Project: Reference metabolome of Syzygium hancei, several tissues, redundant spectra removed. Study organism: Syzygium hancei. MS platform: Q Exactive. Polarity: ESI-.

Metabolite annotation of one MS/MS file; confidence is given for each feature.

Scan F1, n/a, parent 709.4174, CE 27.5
intense (20-100%): 487.3433 [C30H47O5-]. moderate (5-20%): 59.0139 [C2H3O2-] / 61.9884 / 209.1183 [C12H17O3-] / 488.3467. faint (0-5%): 60.9932 / 71.0139 / 89.0245 / 113.0245 / 227.1288.
Ion formula C38H61O12-; adduct and structure open. Likely class: Prenol lipids.

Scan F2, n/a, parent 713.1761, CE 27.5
intense (20-100%): 96.9601 [HO4S-] / 265.0750 [C10H17O6S-]. moderate (5-20%): 221.0853 [C9H17O4S-] / 266.0783. faint (0-5%): 71.0503 [C4H7O-] / 79.9571 / 185.1181.
Formula only (level 4): C31H38O17S, [M-H]-.

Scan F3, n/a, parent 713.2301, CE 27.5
intense (20-100%): 123.0089 / 125.0245 [C6H5O3-] / 169.0143 [C7H5O5-] / 331.0673 [C13H15O10-] / 373.0776 [C15H17O11-] / 713.2300 [C32H41O18- precursor]. moderate (5-20%): 107.0140 / 151.0039 / 166.0636 [C9H10O3-•] / 211.0247 [C9H7O6-].
C32H41O18-; most likely C32H42O18 as [M-H]-. No structure assigned.

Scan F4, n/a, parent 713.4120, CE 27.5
intense (20-100%): 255.2330 [C16H31O2-] / 713.4114 [C37H61O13- precursor]. moderate (5-20%): 59.0138 [C2H3O2-] / 71.0138 [C3H3O2-] / 75.0088 [C2H3O3-] / 85.0296 [C4H5O2-] / 99.0087 [C4H3O3-] / 109.0660 [C7H9O-] / 113.0245 [C5H5O3-] / 207.1025 [C12H15O3-].
Ion formula C37H61O13-; adduct and structure open.

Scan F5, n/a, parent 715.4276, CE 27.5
intense (20-100%): 209.1184 [C12H17O3-] / 255.2329 [C16H31O2-] / 715.4275 [C37H63O13- precursor]. moderate (5-20%): 59.0138 [C2H3O2-] / 71.0139 [C3H3O2-] / 75.0088 [C2H3O3-] / 85.0295 [C4H5O2-] / 87.0088 [C3H3O3-] / 99.0090 [C4H3O3-] / 113.0245 [C5H5O3-].
Ion formula C37H63O13-; adduct and structure open.

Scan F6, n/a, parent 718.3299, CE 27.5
intense (20-100%): 61.9883. faint (0-5%): 171.1027 [C9H15O3-] / 172.1058 / 209.1184 / 253.0932 / 273.1706 / 327.2184 / 328.2198.
The ion is best explained as C33H52NO16-.

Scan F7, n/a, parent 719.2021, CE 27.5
intense (20-100%): 341.1077 / 377.0859. moderate (5-20%): 59.0137 [C2H3O2-] / 89.0248 [C3H5O3-] / 113.0247 [C5H5O3-] / 341.0685 / 378.0894. faint (0-5%): 71.0139 [C3H3O2-] / 542.4896 / 644.1238 [C21H30ClF3NO16- (C2H9N3 lost)].
C23H39ClF3N4O16- fits the precursor and fragments; [M+Cl]- of C23H39F3N4O16. Structure not assigned.

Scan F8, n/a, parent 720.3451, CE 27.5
intense (20-100%): 61.9883 / 657.3493. moderate (5-20%): 123.0089 / 125.0245 [C6H5O3-] / 139.0038 / 151.0040 / 169.0143 [C7H5O5-] / 658.3534. faint (0-5%): 107.0141 / 209.1185.
Level 4: C33H54NO16-.
